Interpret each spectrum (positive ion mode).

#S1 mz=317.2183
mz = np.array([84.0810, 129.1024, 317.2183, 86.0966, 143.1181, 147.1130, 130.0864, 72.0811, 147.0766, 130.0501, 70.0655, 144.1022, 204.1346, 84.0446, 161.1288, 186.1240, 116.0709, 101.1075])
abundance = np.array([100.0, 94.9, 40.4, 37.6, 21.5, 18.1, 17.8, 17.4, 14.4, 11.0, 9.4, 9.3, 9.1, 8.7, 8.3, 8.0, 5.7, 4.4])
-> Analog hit: Lysyl-Isoleucine | CCC(C)C(NC(=O)C(N)CCCCN)C(=O)O | [M+H]+ | delta +57.0215 | +C2H3NO. (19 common, 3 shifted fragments) Formula C14H28N4O4, [M+H]+. The link is tentative. Observed at 1.2 min.
Peak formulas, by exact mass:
317.2183 = precursor
204.1346 = C8H18N3O3+
186.1240 = C8H16N3O2+
147.1130 = C6H15N2O2+
147.0766 = C5H11N2O3+
144.1022 = C7H14NO2+
143.1181 = C7H15N2O+
130.0864 = C6H12NO2+
130.0501 = C5H8NO3+
129.1024 = C6H13N2O+
116.0709 = C5H10NO2+
101.1075 = C5H13N2+
86.0966 = C5H12N+
84.0810 = C5H10N+
84.0446 = C4H6NO+
72.0811 = C4H10N+
70.0655 = C4H8N+

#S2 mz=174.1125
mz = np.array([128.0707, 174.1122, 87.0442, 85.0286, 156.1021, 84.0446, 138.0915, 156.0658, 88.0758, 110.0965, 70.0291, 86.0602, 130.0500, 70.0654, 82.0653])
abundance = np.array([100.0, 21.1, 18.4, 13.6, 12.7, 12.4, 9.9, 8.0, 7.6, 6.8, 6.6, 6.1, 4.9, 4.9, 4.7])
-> C8H16NO3+; most likely C8H15NO3 as [M+H]+. No structure assigned. Observed at 1.1 min.
Peak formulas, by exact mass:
174.1122 = precursor
156.1021 = C8H14NO2+ (loss of H2O)
138.0915 = C8H12NO+ (loss of 2 H2O)
130.0500 = C5H8NO3+ (loss of C3H8)
128.0707 = C6H10NO2+ (loss of C2H6O)
110.0965 = C7H12N+ (loss of CH2O2 + H2O)
88.0758 = C4H10NO+ (loss of C4H6O2)
87.0442 = C4H7O2+ (loss of C4H9NO)
86.0602 = C4H8NO+ (loss of C4H8O2)
85.0286 = C4H5O2+ (loss of C4H11NO)
84.0446 = C4H6NO+ (loss of C4H10O2)
82.0653 = C5H8N+ (loss of C3H8O3)
70.0654 = C4H8N+
70.0291 = C3H4NO+

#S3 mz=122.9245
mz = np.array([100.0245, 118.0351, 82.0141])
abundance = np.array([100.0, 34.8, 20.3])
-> No annotation. Observed at 0.9 min.

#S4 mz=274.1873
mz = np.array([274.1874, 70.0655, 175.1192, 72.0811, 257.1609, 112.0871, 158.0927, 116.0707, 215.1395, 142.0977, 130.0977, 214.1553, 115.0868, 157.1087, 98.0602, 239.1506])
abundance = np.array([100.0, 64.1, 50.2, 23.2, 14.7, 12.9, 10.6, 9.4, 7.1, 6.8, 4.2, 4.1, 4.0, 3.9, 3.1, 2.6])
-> C11H24N5O3+; most likely C11H23N5O3 as [M+H]+. No structure assigned. Observed at 1.1 min.
Possible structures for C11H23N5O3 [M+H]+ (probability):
Arg-Val, CC(C)C(NC(=O)C(N)CCCNC(=N)N)C(=O)O, p=20%
other, p=80%
Peak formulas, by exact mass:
274.1874 = precursor
257.1609 = C11H21N4O3+ (loss of NH3)
239.1506 = C11H19N4O2+ (loss of H2O + NH3)
215.1395 = C10H19N2O3+ (loss of CH5N3)
214.1553 = C10H20N3O2+ (loss of CH4N2O)
175.1192 = C6H15N4O2+ (loss of C5H9NO)
158.0927 = C6H12N3O2+
157.1087 = C6H13N4O+
142.0977 = C6H12N3O+
130.0977 = C5H12N3O+
116.0707 = C5H10NO2+
115.0868 = C5H11N2O+
112.0871 = C5H10N3+
98.0602 = C5H8NO+
72.0811 = C4H10N+
70.0655 = C4H8N+

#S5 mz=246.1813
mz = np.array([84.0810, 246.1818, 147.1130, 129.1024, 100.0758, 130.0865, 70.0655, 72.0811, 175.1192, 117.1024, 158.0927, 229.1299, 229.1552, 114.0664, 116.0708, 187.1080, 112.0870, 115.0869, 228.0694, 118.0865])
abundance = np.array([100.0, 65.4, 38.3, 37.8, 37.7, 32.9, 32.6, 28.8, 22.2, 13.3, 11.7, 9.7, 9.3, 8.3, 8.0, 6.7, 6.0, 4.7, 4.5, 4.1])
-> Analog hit: Lys-C4:0 | CCCC(=O)NC(CCCCN)C(=O)O | [M+H]+ | delta +29.0265 | +CH3N. (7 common, 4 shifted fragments) Ion C11H24N3O3+, neutral C11H23N3O3. Treat the relationship as a lead only. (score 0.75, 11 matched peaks). Observed at 1.1 min.
Peak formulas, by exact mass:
246.1818 = precursor
229.1552 = C11H21N2O3+ (loss of NH3)
147.1130 = C6H15N2O2+ (loss of C5H9NO)
130.0865 = C6H12NO2+
129.1024 = C6H13N2O+
117.1024 = C5H13N2O+
116.0708 = C5H10NO2+
100.0758 = C5H10NO+
84.0810 = C5H10N+
72.0811 = C4H10N+
70.0655 = C4H8N+

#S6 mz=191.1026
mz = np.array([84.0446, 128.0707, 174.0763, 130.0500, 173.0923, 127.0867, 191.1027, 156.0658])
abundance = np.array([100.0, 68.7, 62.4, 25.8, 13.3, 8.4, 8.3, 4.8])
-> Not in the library, but it fragments like a known compound (CC(NC(CCC(N)=O)C(=O)O)C(=O)O) offset by -27.9949 = -CO. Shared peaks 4, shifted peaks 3. So [M+H]+ of C7H14N2O4. The formula is firmer than the structure. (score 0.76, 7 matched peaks). Observed at 1.1 min.
Peak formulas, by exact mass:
191.1027 = precursor
174.0763 = C7H12NO4+ (loss of NH3)
173.0923 = C7H13N2O3+ (loss of H2O)
156.0658 = C7H10NO3+ (loss of H2O + NH3)
130.0500 = C5H8NO3+ (loss of C2H7NO)
128.0707 = C6H10NO2+ (loss of CH5NO2)
127.0867 = C6H11N2O+ (loss of CH2O2 + H2O)
84.0446 = C4H6NO+

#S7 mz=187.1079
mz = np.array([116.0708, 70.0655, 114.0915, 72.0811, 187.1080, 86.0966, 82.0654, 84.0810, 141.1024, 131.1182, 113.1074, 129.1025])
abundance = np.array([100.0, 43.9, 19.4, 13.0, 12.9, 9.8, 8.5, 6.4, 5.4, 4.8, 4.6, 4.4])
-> The ion is C8H15N2O3+. Likely class: Carboxylic acids and derivatives. Observed at 1.2 min.
Peak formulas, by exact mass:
187.1080 = precursor
141.1024 = C7H13N2O+ (loss of CH2O2)
131.1182 = C6H15N2O+ (loss of C2O2)
129.1025 = C6H13N2O+ (loss of C2H2O2)
116.0708 = C5H10NO2+ (loss of C3H5NO)
114.0915 = C6H12NO+ (loss of C2H3NO2)
113.1074 = C6H13N2+ (loss of C2H2O3)
86.0966 = C5H12N+
84.0810 = C5H10N+
82.0654 = C5H8N+
72.0811 = C4H10N+
70.0655 = C4H8N+

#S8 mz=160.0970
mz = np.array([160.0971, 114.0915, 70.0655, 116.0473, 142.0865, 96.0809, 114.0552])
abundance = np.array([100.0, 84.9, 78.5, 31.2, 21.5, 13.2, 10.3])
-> C7H14NO3+; most likely C7H13NO3 as [M+H]+. No structure assigned. Observed at 1.2 min.
Possible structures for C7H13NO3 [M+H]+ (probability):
Medicanine, O=C(O)C1CCN1CCCO, p=49%
1-(2-hydroxyethyl)pyrrolidine-2-carboxylic acid, O=C(O)C1CCCN1CCO, p=6%
other, p=45%
Peak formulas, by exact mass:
160.0971 = precursor
142.0865 = C7H12NO2+ (loss of H2O)
114.0915 = C6H12NO+ (loss of CH2O2)
114.0552 = C5H8NO2+ (loss of C2H6O)
96.0809 = C6H10N+ (loss of CH2O2 + H2O)
70.0655 = C4H8N+ (loss of C3H6O3)

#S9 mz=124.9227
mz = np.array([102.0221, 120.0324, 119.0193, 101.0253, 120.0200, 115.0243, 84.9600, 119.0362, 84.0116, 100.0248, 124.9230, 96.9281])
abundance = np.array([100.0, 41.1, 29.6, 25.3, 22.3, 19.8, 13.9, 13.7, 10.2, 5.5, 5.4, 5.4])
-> No annotation. Observed at 1.0 min.

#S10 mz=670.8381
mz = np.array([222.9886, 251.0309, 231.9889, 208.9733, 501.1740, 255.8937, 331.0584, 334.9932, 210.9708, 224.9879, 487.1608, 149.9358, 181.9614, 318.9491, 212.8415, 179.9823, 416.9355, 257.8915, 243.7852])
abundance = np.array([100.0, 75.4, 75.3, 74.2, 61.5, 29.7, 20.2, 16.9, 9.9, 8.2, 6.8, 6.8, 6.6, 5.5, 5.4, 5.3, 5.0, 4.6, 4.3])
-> Not annotated. Observed at 1.1 min.

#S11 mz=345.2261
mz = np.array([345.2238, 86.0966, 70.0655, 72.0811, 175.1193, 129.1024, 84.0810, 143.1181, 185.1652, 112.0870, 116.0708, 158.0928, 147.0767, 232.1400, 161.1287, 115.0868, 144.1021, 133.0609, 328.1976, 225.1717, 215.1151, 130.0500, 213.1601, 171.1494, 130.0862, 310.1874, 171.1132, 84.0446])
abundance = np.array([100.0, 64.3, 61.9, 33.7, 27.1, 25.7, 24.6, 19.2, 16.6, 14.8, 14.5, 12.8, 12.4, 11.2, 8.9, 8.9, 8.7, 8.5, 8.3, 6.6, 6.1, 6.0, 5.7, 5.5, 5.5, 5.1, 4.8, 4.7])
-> C14H29N6O4+; most likely C14H28N6O4 as [M+H]+. No structure assigned. Observed at 1.2 min.
Peak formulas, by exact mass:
345.2238 = precursor
328.1976 = C14H26N5O4+ (loss of NH3)
310.1874 = C14H24N5O3+ (loss of H2O + NH3)
232.1400 = C8H18N5O3+
225.1717 = C11H21N4O+
215.1151 = C8H15N4O3+
213.1601 = C11H21N2O2+
185.1652 = C10H21N2O+
175.1193 = C6H15N4O2+
171.1494 = C9H19N2O+
171.1132 = C8H15N2O2+
161.1287 = C7H17N2O2+
158.0928 = C6H12N3O2+
147.0767 = C5H11N2O3+
144.1021 = C7H14NO2+
143.1181 = C7H15N2O+
133.0609 = C4H9N2O3+
130.0862 = C6H12NO2+
130.0500 = C5H8NO3+
129.1024 = C6H13N2O+
116.0708 = C5H10NO2+
115.0868 = C5H11N2O+
112.0870 = C5H10N3+
86.0966 = C5H12N+
84.0810 = C5H10N+
84.0446 = C4H6NO+
72.0811 = C4H10N+
70.0655 = C4H8N+

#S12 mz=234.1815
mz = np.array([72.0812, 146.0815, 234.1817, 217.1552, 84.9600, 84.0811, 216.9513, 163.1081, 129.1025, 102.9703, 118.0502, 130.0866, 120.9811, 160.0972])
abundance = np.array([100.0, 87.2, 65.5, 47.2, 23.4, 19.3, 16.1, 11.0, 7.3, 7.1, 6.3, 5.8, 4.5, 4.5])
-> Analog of N1-Acetylspermidine (CC(=O)NCCCNCCCCN); mass difference +46.0055, +CH2O2. 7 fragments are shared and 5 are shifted. That gives C10H23N3O3 ([M+H]+). The formula is firmer than the structure. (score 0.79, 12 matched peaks). Observed at 0.9 min.
Peak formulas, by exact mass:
234.1817 = precursor
217.1552 = C10H21N2O3+ (loss of NH3)
163.1081 = C6H15N2O3+ (loss of C4H9N)
160.0972 = C7H14NO3+ (loss of C3H10N2)
146.0815 = C6H12NO3+ (loss of C4H12N2)
130.0866 = C6H12NO2+
129.1025 = C6H13N2O+
118.0502 = C4H8NO3+
84.0811 = C5H10N+
72.0812 = C4H10N+

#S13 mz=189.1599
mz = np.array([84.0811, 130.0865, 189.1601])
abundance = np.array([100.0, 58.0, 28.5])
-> The ion is C9H21N2O2+. Likely class: Carboxylic acids and derivatives. Observed at 1.0 min.
Peak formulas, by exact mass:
189.1601 = precursor
130.0865 = C6H12NO2+ (loss of C3H9N)
84.0811 = C5H10N+

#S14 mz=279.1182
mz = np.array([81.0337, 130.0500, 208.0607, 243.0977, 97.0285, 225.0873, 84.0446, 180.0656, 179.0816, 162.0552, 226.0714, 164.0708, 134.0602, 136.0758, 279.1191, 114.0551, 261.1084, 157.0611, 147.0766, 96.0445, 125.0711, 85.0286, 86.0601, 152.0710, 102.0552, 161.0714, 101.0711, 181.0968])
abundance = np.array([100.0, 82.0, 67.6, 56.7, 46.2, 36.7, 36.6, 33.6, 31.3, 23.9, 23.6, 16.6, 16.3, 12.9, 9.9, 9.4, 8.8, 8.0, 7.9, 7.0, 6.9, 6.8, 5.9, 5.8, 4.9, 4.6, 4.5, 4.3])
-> C10H19N2O7+; most likely C10H18N2O7 as [M+H]+. No structure assigned. Observed at 1.1 min.
Peak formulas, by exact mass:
279.1191 = precursor
261.1084 = C10H17N2O6+ (loss of H2O)
243.0977 = C10H15N2O5+ (loss of 2 H2O)
226.0714 = C10H12NO5+ (loss of 2 H2O + NH3)
225.0873 = C10H13N2O4+ (loss of 3 H2O)
208.0607 = C10H10NO4+ (loss of H9NO3)
181.0968 = C9H13N2O2+ (loss of CH6O5)
180.0656 = C9H10NO3+ (loss of CH9NO4)
179.0816 = C9H11N2O2+
164.0708 = C9H10NO2+
162.0552 = C9H8NO2+
161.0714 = C9H9N2O+
157.0611 = C6H9N2O3+
152.0710 = C8H10NO2+
147.0766 = C5H11N2O3+
136.0758 = C8H10NO+
134.0602 = C8H8NO+
130.0500 = C5H8NO3+
125.0711 = C6H9N2O+
114.0551 = C5H8NO2+
102.0552 = C4H8NO2+
101.0711 = C4H9N2O+
97.0285 = C5H5O2+
96.0445 = C5H6NO+
86.0601 = C4H8NO+
85.0286 = C4H5O2+
84.0446 = C4H6NO+
81.0337 = C5H5O+

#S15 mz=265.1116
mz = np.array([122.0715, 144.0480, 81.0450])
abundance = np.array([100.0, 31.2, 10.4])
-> The ion is C12H17N4OS+. Observed at 1.1 min.
Peak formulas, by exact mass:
144.0480 = C6H10NOS+
122.0715 = C6H8N3+
81.0450 = C4H5N2+

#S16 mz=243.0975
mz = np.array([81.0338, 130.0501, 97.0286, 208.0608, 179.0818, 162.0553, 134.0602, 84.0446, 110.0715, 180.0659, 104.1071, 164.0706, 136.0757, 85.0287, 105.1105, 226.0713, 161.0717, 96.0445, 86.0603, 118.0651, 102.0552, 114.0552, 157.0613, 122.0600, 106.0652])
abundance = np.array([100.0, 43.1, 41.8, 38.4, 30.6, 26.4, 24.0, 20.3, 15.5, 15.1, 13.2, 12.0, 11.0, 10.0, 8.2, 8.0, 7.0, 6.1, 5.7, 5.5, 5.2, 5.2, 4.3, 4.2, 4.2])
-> The ion is C10H15N2O5+. Possibly an in-source product of S14. Observed at 1.2 min.
Peak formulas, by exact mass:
226.0713 = C10H12NO5+ (loss of NH3)
208.0608 = C10H10NO4+ (loss of H2O + NH3)
180.0659 = C9H10NO3+ (loss of CH5NO2)
179.0818 = C9H11N2O2+ (loss of CH2O2 + H2O)
164.0706 = C9H10NO2+ (loss of CH5NO3)
162.0553 = C9H8NO2+ (loss of CH7NO3)
161.0717 = C9H9N2O+ (loss of CH6O4)
157.0613 = C6H9N2O3+ (loss of C4H6O2)
136.0757 = C8H10NO+
134.0602 = C8H8NO+
130.0501 = C5H8NO3+
122.0600 = C7H8NO+
118.0651 = C8H8N+
114.0552 = C5H8NO2+
106.0652 = C7H8N+
102.0552 = C4H8NO2+
97.0286 = C5H5O2+
96.0445 = C5H6NO+
86.0603 = C4H8NO+
85.0287 = C4H5O2+
84.0446 = C4H6NO+
81.0338 = C5H5O+

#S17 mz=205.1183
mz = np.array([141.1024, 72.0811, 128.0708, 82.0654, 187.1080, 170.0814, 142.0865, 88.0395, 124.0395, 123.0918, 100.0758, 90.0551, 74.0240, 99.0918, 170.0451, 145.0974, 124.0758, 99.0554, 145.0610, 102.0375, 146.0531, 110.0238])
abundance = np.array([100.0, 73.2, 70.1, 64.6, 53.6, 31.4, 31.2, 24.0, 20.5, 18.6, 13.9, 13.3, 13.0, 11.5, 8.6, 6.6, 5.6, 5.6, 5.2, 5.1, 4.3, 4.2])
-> C8H17N2O4+; most likely C8H16N2O4 as [M+H]+. No structure assigned. Observed at 1.2 min.
Peak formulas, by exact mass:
187.1080 = C8H15N2O3+ (loss of H2O)
170.0814 = C8H12NO3+ (loss of H2O + NH3)
145.0974 = C6H13N2O2+ (loss of C2H4O2)
145.0610 = C5H9N2O3+ (loss of C3H8O)
142.0865 = C7H12NO2+ (loss of CH5NO2)
141.1024 = C7H13N2O+ (loss of CH2O2 + H2O)
128.0708 = C6H10NO2+ (loss of C2H7NO2)
124.0758 = C7H10NO+ (loss of CH7NO3)
124.0395 = C6H6NO2+ (loss of C2H11NO2)
123.0918 = C7H11N2+ (loss of CH6O4)
110.0238 = C5H4NO2+ (loss of C3H13NO2)
100.0758 = C5H10NO+
99.0918 = C5H11N2+
99.0554 = C4H7N2O+
90.0551 = C3H8NO2+
88.0395 = C3H6NO2+
82.0654 = C5H8N+
74.0240 = C2H4NO2+
72.0811 = C4H10N+

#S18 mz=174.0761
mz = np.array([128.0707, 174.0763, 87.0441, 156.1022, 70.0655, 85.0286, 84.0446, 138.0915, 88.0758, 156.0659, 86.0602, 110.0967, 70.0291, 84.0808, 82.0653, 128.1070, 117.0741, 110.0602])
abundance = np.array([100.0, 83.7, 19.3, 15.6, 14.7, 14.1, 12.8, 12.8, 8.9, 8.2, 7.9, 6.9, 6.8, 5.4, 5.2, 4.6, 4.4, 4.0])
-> The ion is C7H12NO4+. Observed at 1.2 min.
Peak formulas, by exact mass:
174.0763 = precursor
156.0659 = C7H10NO3+ (loss of H2O)
128.0707 = C6H10NO2+ (loss of CH2O2)
110.0602 = C6H8NO+ (loss of CH2O2 + H2O)
88.0758 = C4H10NO+ (loss of C3H2O3)
87.0441 = C4H7O2+ (loss of C3H5NO2)
86.0602 = C4H8NO+ (loss of C3H4O3)
85.0286 = C4H5O2+ (loss of C3H7NO2)
84.0808 = C5H10N+ (loss of C2H2O4)
84.0446 = C4H6NO+ (loss of C3H6O3)
82.0653 = C5H8N+ (loss of C2H4O4)
70.0655 = C4H8N+
70.0291 = C3H4NO+

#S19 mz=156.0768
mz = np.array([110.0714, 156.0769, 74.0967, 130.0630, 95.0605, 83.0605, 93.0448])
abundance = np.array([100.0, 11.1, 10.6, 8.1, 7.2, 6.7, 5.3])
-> [M+H]+ of histidine (C6H9N3O2); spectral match. NC(Cc1cnc[nH]1)C(=O)O. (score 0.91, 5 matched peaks). Observed at 1.1 min.
Peak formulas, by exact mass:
156.0769 = precursor
110.0714 = C5H8N3+ histidine immonium
95.0605 = C5H7N2+ (loss of CH3NO2)
93.0448 = C5H5N2+ (loss of CH5NO2)
83.0605 = C4H7N2+ (piece *Cc1cnc[nH]1)

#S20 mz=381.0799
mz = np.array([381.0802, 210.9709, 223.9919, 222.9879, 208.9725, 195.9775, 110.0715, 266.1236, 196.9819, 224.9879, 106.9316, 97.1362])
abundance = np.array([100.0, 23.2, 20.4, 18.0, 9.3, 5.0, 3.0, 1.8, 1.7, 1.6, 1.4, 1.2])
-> No confident match or formula. Observed at 1.1 min.

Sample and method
Species: Solanum lycopersicum
Instrument: Q Exactive
Sample: extract: methanol-water (1:1); method: Scherzo column, positive ESI, Q Exactive; material: Locular Tissue
Dataset: Tomato Endophyte Positive Mode
Keywords: Tomato, Endophyte
